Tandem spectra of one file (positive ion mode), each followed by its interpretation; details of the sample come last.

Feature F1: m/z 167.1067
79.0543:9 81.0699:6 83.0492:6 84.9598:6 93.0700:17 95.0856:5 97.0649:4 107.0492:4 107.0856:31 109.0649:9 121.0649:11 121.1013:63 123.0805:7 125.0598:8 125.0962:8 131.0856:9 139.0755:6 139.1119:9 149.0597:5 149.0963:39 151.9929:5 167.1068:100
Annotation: The ion is C10H15O2+. (p = 1.00). Eluted at 13.5 min.
Peak formulas, by exact mass: 79.0543: C6H7+ loss of C4H8O2; 81.0699: C6H9+ loss of C4H6O2; 83.0492: C5H7O+ loss of C5H8O; 93.0700: C7H9+ loss of C3H6O2; 95.0856: C7H11+ loss of C3H4O2; 97.0649: C6H9O+ loss of C4H6O; 107.0492: C7H7O+ loss of C3H8O; 107.0856: C8H11+ loss of C2H4O2; 109.0649: C7H9O+ loss of C3H6O; 121.0649: C8H9O+ loss of C2H6O; 121.1013: C9H13+ loss of CH2O2; 123.0805: C8H11O+ loss of C2H4O; 125.0598: C7H9O2+ loss of C3H6; 125.0962: C8H13O+ loss of C2H2O; 131.0856: C10H11+ loss of 2 H2O; 139.0755: C8H11O2+ loss of C2H4; 139.1119: C9H15O+ loss of CO; 149.0963: C10H13O+ loss of H2O; 167.1068: C10H15O2+ (precursor)

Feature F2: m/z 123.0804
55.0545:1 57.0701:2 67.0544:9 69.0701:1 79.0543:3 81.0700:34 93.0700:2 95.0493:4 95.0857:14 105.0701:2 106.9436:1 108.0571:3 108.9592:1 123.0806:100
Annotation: The ion is C8H11O+. (p = 1.00). Eluted at 13.5 min.
Peak formulas, by exact mass: 55.0545: C4H7+ loss of C4H4O; 57.0701: C4H9+ loss of C4H2O; 67.0544: C5H7+ loss of C3H4O; 79.0543: C6H7+ loss of C2H4O; 81.0700: C6H9+ loss of C2H2O; 93.0700: C7H9+ loss of CH2O; 95.0493: C6H7O+ loss of C2H4; 95.0857: C7H11+ loss of CO; 105.0701: C8H9+ loss of H2O; 123.0806: C8H11O+ (precursor)

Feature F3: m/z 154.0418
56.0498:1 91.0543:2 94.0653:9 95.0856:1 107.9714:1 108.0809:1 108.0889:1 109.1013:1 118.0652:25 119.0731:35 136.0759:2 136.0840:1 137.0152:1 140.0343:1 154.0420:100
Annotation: The ion is C8H9ClN+. (p = 0.99). Eluted at 13.5 min.
Peak formulas, by exact mass: 91.0543: C7H7+ loss of CH2ClN; 94.0653: C6H8N+ loss of C2HCl; 118.0652: C8H8N+ loss of HCl; 119.0731: C8H9N+•; 154.0420: C8H9ClN+ (precursor)
Structure candidates for C8H8ClN [M+H]+, most likely first: 5-chloro-2,3-dihydro-1H-indole, Clc1ccc2c(c1)CCN2, p=12%; 4-chloro-2,3-dihydro-1H-indole, Clc1cccc2c1CCN2, p=8%; 7-chloro-2,3-dihydro-1H-indole, Clc1cccc2c1NCC2, p=7%; 6-chloro-2,3-dihydro-1H-indole, Clc1ccc2c(c1)NCC2, p=3%; none of these, p=70%

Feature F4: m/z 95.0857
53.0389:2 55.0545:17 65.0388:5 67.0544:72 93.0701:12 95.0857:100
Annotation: The ion is C7H11+. (p = 1.00). Eluted at 13.5 min.
Peak formulas, by exact mass: 55.0545: C4H7+ loss of C3H4; 65.0388: C5H5+ loss of C2H6; 67.0544: C5H7+ loss of C2H4; 95.0857: C7H11+ (precursor)

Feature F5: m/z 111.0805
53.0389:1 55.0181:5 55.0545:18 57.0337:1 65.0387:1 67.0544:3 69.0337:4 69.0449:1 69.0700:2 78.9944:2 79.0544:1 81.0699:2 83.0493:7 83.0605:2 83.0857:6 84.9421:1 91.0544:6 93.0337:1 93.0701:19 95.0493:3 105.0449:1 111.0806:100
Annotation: The ion is C7H11O+. (p = 1.00). Eluted at 13.5 min.
Peak formulas, by exact mass: 53.0389: C4H5+ loss of C3H6O; 55.0181: C3H3O+ loss of C4H8; 55.0545: C4H7+ loss of C3H4O; 57.0337: C3H5O+ loss of C4H6; 65.0387: C5H5+ loss of C2H6O; 67.0544: C5H7+ loss of C2H4O; 69.0337: C4H5O+ loss of C3H6; 69.0700: C5H9+ loss of C2H2O; 81.0699: C6H9+ loss of CH2O; 83.0493: C5H7O+ loss of C2H4; 83.0857: C6H11+ loss of CO; 93.0701: C7H9+ loss of H2O; 95.0493: C6H7O+ loss of CH4; 111.0806: C7H11O+ (precursor)

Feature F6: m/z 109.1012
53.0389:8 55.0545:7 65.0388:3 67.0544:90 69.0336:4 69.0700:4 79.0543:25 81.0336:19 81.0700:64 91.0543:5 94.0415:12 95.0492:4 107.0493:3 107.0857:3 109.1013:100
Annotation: The ion is C8H13+. (p = 1.00). Eluted at 13.5 min.
Peak formulas, by exact mass: 53.0389: C4H5+ loss of C4H8; 55.0545: C4H7+ loss of C4H6; 67.0544: C5H7+ loss of C3H6; 69.0700: C5H9+ loss of C3H4; 79.0543: C6H7+ loss of C2H6; 81.0700: C6H9+ loss of C2H4; 109.1013: C8H13+ (precursor)

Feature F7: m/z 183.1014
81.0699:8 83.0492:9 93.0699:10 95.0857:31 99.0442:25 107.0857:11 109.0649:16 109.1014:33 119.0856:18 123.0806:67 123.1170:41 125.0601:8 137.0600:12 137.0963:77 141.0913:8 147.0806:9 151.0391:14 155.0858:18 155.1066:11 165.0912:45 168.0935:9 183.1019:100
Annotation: C10H15O3+; most likely C10H14O3 as [M+H]+. No structure assigned. (p = 0.81). Eluted at 13.5 min.
Peak formulas, by exact mass: 81.0699: C6H9+ loss of C4H6O3; 83.0492: C5H7O+ loss of C5H8O2; 93.0699: C7H9+ loss of C3H6O3; 95.0857: C7H11+ loss of C3H4O3; 99.0442: C5H7O2+ loss of C5H8O; 107.0857: C8H11+ loss of C2H4O3; 109.0649: C7H9O+ loss of C3H6O2; 109.1014: C8H13+ loss of C2H2O3; 119.0856: C9H11+ loss of CH2O2 + H2O; 123.0806: C8H11O+ loss of C2H4O2; 125.0601: C7H9O2+ loss of C3H6O; 137.0600: C8H9O2+ loss of C2H6O; 137.0963: C9H13O+ loss of CH2O2; 141.0913: C8H13O2+ loss of C2H2O; 147.0806: C10H11O+ loss of 2 H2O; 155.1066: C9H15O2+ loss of CO; 165.0912: C10H13O2+ loss of H2O; 183.1019: C10H15O3+ (precursor)

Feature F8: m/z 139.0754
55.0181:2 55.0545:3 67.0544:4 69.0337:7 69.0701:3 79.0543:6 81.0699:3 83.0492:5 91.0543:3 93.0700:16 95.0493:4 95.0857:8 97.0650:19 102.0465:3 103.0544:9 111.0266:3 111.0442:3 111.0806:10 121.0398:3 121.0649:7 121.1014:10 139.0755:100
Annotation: The ion is C8H11O2+. (p = 1.00). Eluted at 13.5 min.
Peak formulas, by exact mass: 55.0181: C3H3O+ loss of C5H8O; 55.0545: C4H7+ loss of C4H4O2; 67.0544: C5H7+ loss of C3H4O2; 69.0337: C4H5O+ loss of C4H6O; 69.0701: C5H9+ loss of C3H2O2; 79.0543: C6H7+ loss of C2H4O2; 81.0699: C6H9+ loss of C2H2O2; 83.0492: C5H7O+ loss of C3H4O; 91.0543: C7H7+ loss of CH4O2; 93.0700: C7H9+ loss of CH2O2; 95.0493: C6H7O+ loss of C2H4O; 95.0857: C7H11+ loss of CO2; 97.0650: C6H9O+ loss of C2H2O; 102.0465: C8H6+•; 103.0544: C8H7+ loss of 2 H2O; 111.0442: C6H7O2+ loss of C2H4; 111.0806: C7H11O+ loss of CO; 121.0649: C8H9O+ loss of H2O; 139.0755: C8H11O2+ (precursor)
Structure candidates for C8H10O2 [M+H]+, most likely first: 2-Acetyl-3,5-dimethylfuran, CC(=O)c1oc(C)cc1C, p=4%; 3-Acetyl-2,5-dimethylfuran, CC(=O)c1cc(C)oc1C, p=4%; 1-(4,5-dimethylfuran-2-yl)ethanone, CC(=O)c1cc(C)c(C)o1, p=4%; [(E)-hex-2-en-4-ynyl] acetate, CC#CC=CCOC(C)=O, p=3%; none of these, p=85%

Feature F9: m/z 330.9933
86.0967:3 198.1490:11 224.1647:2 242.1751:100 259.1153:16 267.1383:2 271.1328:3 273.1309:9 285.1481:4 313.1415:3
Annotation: No confident match or formula. Eluted at 13.6 min.

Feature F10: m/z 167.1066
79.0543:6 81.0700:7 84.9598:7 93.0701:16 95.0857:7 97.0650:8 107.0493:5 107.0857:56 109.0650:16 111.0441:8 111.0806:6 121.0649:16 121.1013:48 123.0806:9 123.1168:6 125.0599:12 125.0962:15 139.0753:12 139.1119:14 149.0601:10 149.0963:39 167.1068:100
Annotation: The ion is C10H15O2+. (p = 1.00). Eluted at 13.6 min.
Peak formulas, by exact mass: 79.0543: C6H7+ loss of C4H8O2; 81.0700: C6H9+ loss of C4H6O2; 93.0701: C7H9+ loss of C3H6O2; 95.0857: C7H11+ loss of C3H4O2; 97.0650: C6H9O+ loss of C4H6O; 107.0493: C7H7O+ loss of C3H8O; 107.0857: C8H11+ loss of C2H4O2; 109.0650: C7H9O+ loss of C3H6O; 111.0441: C6H7O2+ loss of C4H8; 111.0806: C7H11O+ loss of C3H4O; 121.0649: C8H9O+ loss of C2H6O; 121.1013: C9H13+ loss of CH2O2; 123.0806: C8H11O+ loss of C2H4O; 123.1168: C9H15+ loss of CO2; 125.0599: C7H9O2+ loss of C3H6; 125.0962: C8H13O+ loss of C2H2O; 139.0753: C8H11O2+ loss of C2H4; 139.1119: C9H15O+ loss of CO; 149.0963: C10H13O+ loss of H2O; 167.1068: C10H15O2+ (precursor)

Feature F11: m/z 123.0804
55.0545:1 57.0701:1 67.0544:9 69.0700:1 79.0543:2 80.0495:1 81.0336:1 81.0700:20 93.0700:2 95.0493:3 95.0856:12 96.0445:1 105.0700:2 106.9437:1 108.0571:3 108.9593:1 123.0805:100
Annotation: The ion is C8H11O+. Likely class: Phenols. (p = 1.00). Eluted at 13.6 min.
Peak formulas, by exact mass: 55.0545: C4H7+ loss of C4H4O; 57.0701: C4H9+ loss of C4H2O; 67.0544: C5H7+ loss of C3H4O; 79.0543: C6H7+ loss of C2H4O; 81.0700: C6H9+ loss of C2H2O; 93.0700: C7H9+ loss of CH2O; 95.0493: C6H7O+ loss of C2H4; 95.0856: C7H11+ loss of CO; 105.0700: C8H9+ loss of H2O; 108.0571: C7H8O+•; 123.0805: C8H11O+ (precursor)

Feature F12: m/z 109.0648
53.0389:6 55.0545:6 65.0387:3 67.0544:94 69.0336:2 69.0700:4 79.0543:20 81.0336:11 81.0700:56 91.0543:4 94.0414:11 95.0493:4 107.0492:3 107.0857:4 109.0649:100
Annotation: The ion is C7H9O+. (p = 1.00). Eluted at 13.7 min.
Peak formulas, by exact mass: 53.0389: C4H5+ loss of C3H4O; 55.0545: C4H7+ loss of C3H2O; 67.0544: C5H7+ loss of C2H2O; 79.0543: C6H7+ loss of CH2O; 81.0336: C5H5O+ loss of C2H4; 81.0700: C6H9+ loss of CO; 91.0543: C7H7+ loss of H2O; 94.0414: C6H6O+•; 109.0649: C7H9O+ (precursor)

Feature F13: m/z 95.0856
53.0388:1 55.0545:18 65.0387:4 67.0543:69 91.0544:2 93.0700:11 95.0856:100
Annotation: The ion is C7H11+. (p = 1.00). Eluted at 13.7 min.
Peak formulas, by exact mass: 55.0545: C4H7+ loss of C3H4; 65.0387: C5H5+ loss of C2H6; 67.0543: C5H7+ loss of C2H4; 95.0856: C7H11+ (precursor)

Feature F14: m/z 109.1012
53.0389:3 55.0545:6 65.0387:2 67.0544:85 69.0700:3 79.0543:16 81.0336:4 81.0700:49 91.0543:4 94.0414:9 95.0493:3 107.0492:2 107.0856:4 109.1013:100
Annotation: The ion is C8H13+. (p = 1.00). Eluted at 13.7 min.
Peak formulas, by exact mass: 55.0545: C4H7+ loss of C4H6; 67.0544: C5H7+ loss of C3H6; 79.0543: C6H7+ loss of C2H6; 81.0700: C6H9+ loss of C2H4; 109.1013: C8H13+ (precursor)

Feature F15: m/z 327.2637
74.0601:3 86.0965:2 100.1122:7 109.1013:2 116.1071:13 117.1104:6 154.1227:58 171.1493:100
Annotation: The ion is C18H35N2O3+. (p = 0.93). Eluted at 13.8 min.
Peak formulas, by exact mass: 100.1122: C6H14N+; 116.1071: C6H14NO+; 154.1227: C9H16NO+ loss of C9H19NO2; 171.1493: C9H19N2O+ loss of C9H16O2

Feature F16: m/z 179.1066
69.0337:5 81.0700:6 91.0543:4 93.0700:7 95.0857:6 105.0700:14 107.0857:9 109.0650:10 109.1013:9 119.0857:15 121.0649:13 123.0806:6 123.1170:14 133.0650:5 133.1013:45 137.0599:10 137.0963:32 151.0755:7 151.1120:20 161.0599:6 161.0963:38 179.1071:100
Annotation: The ion is C11H15O2+. (p = 1.00). Eluted at 13.8 min.
Peak formulas, by exact mass: 69.0337: C4H5O+ loss of C7H10O; 81.0700: C6H9+ loss of C5H6O2; 91.0543: C7H7+ loss of C4H8O2; 93.0700: C7H9+ loss of C4H6O2; 95.0857: C7H11+ loss of C4H4O2; 105.0700: C8H9+ loss of C3H6O2; 107.0857: C8H11+ loss of C3H4O2; 109.0650: C7H9O+ loss of C4H6O; 109.1013: C8H13+ loss of C3H2O2; 119.0857: C9H11+ loss of C2H4O2; 121.0649: C8H9O+ loss of C3H6O; 123.0806: C8H11O+ loss of C3H4O; 123.1170: C9H15+ loss of C2O2; 133.0650: C9H9O+ loss of C2H6O; 133.1013: C10H13+ loss of CH2O2; 137.0599: C8H9O2+ loss of C3H6; 137.0963: C9H13O+ loss of C2H2O; 151.0755: C9H11O2+ loss of C2H4; 151.1120: C10H15O+ loss of CO; 161.0963: C11H13O+ loss of H2O; 179.1071: C11H15O2+ (precursor)

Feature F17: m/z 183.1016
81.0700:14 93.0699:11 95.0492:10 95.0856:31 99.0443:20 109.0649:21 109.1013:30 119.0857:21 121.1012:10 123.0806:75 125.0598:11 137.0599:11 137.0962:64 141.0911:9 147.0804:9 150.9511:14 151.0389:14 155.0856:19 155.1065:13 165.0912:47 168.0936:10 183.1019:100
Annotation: The ion is C10H15O3+. (p = 1.00). Eluted at 13.8 min.
Peak formulas, by exact mass: 81.0700: C6H9+ loss of C4H6O3; 93.0699: C7H9+ loss of C3H6O3; 95.0492: C6H7O+ loss of C4H8O2; 95.0856: C7H11+ loss of C3H4O3; 99.0443: C5H7O2+ loss of C5H8O; 109.0649: C7H9O+ loss of C3H6O2; 109.1013: C8H13+ loss of C2H2O3; 119.0857: C9H11+ loss of CH2O2 + H2O; 121.1012: C9H13+ loss of CH2O3; 123.0806: C8H11O+ loss of C2H4O2; 125.0598: C7H9O2+ loss of C3H6O; 137.0599: C8H9O2+ loss of C2H6O; 137.0962: C9H13O+ loss of CH2O2; 141.0911: C8H13O2+ loss of C2H2O; 147.0804: C10H11O+ loss of 2 H2O; 155.1065: C9H15O2+ loss of CO; 165.0912: C10H13O2+ loss of H2O; 183.1019: C10H15O3+ (precursor)

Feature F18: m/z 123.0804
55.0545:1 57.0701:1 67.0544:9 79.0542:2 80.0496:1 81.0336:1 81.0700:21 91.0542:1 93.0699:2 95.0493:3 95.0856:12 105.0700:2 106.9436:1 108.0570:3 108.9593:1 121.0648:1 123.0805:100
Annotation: The ion is C8H11O+. Likely class: Phenols. (p = 1.00). Eluted at 13.8 min.
Peak formulas, by exact mass: 55.0545: C4H7+ loss of C4H4O; 57.0701: C4H9+ loss of C4H2O; 67.0544: C5H7+ loss of C3H4O; 79.0542: C6H7+ loss of C2H4O; 81.0700: C6H9+ loss of C2H2O; 93.0699: C7H9+ loss of CH2O; 95.0493: C6H7O+ loss of C2H4; 95.0856: C7H11+ loss of CO; 105.0700: C8H9+ loss of H2O; 108.0570: C7H8O+•; 123.0805: C8H11O+ (precursor)

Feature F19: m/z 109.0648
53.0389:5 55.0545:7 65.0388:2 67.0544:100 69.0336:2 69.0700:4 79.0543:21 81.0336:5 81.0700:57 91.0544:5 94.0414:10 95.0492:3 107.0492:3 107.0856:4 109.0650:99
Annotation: The ion is C7H9O+. (p = 1.00). Eluted at 13.8 min.
Peak formulas, by exact mass: 53.0389: C4H5+ loss of C3H4O; 55.0545: C4H7+ loss of C3H2O; 67.0544: C5H7+ loss of C2H2O; 79.0543: C6H7+ loss of CH2O; 81.0336: C5H5O+ loss of C2H4; 81.0700: C6H9+ loss of CO; 91.0544: C7H7+ loss of H2O; 94.0414: C6H6O+•; 109.0650: C7H9O+ (precursor)

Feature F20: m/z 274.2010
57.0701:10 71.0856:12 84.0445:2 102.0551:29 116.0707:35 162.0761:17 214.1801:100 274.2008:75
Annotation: The ion is C14H28NO4+. Likely class: Carboxylic acids and derivatives. (p = 1.00). Eluted at 13.9 min.
Peak formulas, by exact mass: 57.0701: C4H9+; 71.0856: C5H11+; 102.0551: C4H8NO2+ loss of C10H20O2; 116.0707: C5H10NO2+ loss of C9H18O2; 162.0761: C6H12NO4+ loss of C8H16; 214.1801: C12H24NO2+ loss of C2H4O2; 274.2008: C14H28NO4+ (precursor)

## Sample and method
Acquired on: Q Exactive HF
Preparation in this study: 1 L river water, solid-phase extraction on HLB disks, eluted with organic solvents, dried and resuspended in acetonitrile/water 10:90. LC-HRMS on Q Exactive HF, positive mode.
This injection: extract: solid-phase extraction (HLB disk), acetonitrile/water 10:90; method: LC-HRMS Q Exactive HF, positive mode; material: river surface water; setting: river, Luxembourg monitoring
Study: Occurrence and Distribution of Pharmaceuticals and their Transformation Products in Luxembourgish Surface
